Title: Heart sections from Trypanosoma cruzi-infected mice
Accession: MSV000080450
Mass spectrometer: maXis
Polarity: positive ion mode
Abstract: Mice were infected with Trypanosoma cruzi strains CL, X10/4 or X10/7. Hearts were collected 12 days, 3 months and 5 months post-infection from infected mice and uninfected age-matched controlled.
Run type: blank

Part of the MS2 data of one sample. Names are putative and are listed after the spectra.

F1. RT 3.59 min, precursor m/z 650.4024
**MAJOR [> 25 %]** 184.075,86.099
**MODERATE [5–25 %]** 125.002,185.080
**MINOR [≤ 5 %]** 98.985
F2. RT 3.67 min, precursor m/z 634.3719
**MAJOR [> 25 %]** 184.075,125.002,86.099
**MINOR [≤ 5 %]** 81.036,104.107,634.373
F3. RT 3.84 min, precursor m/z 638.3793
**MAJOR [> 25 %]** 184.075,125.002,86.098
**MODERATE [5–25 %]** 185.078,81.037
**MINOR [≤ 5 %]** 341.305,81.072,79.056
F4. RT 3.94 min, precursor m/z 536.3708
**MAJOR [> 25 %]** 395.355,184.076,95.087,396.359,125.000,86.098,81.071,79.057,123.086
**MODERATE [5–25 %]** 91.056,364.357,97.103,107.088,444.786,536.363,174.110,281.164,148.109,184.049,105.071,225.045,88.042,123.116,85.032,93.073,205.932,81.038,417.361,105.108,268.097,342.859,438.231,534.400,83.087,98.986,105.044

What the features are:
F1 (650.4024): Lipid PC 24:2;O2 (C32H61NO10P, [M]+); chains and positions are not fixed.
F2 (634.3719): Ion formula C31H57NO10P+; adduct and structure open. Class: Glycerophospholipids.
F3 (638.3793): Lipid: PC 26:6 (C34H56NO8P, [M+H]+).
Annotated peaks: m/z 341.305 C21H41O3+
F4 (536.3708): Best ion formula, uncertain: C27H55NO7P+. Class: Glycerophospholipids.
Annotated peaks: m/z 395.355 C25H47O3+ loss of C2H8NO4P; m/z 364.357 C24H46NO+ loss of C3H9O6P; m/z 184.076 C12H10NO+; m/z 123.116 C9H15+; m/z 105.071 C8H9+; m/z 97.103 C7H13+; m/z 95.087 C7H11+; m/z 91.056 C7H7+; m/z 86.098 C5H12N+; m/z 81.071 C6H9+
